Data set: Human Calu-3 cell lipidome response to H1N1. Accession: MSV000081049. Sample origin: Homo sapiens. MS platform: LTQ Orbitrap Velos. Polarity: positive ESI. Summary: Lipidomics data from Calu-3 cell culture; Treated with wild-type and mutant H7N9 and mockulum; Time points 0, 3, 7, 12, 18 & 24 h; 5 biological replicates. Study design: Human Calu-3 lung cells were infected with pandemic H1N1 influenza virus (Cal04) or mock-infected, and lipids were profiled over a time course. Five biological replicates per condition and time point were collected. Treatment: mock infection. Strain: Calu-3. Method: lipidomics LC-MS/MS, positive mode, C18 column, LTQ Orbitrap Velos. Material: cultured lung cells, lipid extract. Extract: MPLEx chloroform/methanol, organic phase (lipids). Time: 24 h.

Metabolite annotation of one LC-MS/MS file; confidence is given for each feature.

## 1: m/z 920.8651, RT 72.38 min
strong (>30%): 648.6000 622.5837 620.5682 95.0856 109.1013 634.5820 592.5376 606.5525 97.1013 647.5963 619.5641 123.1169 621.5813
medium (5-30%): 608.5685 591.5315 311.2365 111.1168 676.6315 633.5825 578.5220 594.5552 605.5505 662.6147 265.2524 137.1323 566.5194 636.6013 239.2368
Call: Peaks explained: 109.1013 C8H13+, 95.0856 C7H11+. Level 3: TG 55:1 | C58H110O6 | [M+NH4]+.

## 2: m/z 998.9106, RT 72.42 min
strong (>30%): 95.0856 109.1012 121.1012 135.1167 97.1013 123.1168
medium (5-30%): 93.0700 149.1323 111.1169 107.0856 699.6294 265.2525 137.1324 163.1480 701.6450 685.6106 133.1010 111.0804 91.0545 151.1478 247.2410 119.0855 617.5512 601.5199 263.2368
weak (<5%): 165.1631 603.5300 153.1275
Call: Fragment formulas: 109.1012 C8H13+, 95.0856 C7H11+. Tentative composition C64H120NO6+.

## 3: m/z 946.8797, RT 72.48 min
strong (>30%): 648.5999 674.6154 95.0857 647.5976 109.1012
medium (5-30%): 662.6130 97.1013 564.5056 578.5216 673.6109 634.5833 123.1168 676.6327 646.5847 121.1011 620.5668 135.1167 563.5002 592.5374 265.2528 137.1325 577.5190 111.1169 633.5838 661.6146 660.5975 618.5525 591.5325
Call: Peaks explained: 647.5976 C42H79O4+, 109.1012 C8H13+, 97.1013 C7H13+, 95.0857 C7H11+. Lipid: TG 57:2 (C60H112O6, [M+NH4]+).

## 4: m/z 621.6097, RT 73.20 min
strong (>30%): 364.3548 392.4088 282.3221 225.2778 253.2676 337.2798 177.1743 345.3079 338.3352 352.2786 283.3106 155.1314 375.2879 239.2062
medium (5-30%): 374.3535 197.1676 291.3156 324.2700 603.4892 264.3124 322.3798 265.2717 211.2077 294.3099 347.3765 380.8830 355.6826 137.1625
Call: Unknown.

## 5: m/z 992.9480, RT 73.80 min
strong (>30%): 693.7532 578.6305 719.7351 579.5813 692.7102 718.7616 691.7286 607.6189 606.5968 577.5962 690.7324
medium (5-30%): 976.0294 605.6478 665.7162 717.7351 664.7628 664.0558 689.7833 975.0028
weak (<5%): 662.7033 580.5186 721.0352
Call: Unknown.

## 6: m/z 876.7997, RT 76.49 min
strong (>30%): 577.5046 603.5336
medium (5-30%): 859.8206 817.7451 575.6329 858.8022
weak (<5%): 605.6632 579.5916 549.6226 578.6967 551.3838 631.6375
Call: The ion is C55H106NO6+. Estimated probability 1.00.

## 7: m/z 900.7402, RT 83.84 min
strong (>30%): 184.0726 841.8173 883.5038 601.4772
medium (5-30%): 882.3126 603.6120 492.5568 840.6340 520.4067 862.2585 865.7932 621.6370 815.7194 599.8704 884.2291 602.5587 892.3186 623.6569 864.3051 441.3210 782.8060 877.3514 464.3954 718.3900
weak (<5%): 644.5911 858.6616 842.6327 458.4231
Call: phosphatidylcholine; PC 44:1; C52H102NO8P; [M+H]+. Only the total of carbons and double bonds is known.

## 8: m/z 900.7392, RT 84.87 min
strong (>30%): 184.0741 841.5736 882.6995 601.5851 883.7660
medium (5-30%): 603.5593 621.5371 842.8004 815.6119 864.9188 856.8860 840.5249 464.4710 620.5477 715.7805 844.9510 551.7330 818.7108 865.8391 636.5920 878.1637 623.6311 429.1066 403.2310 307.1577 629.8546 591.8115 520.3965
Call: phosphatidylcholine; PC 44:1; C52H102NO8P; [M+H]+.
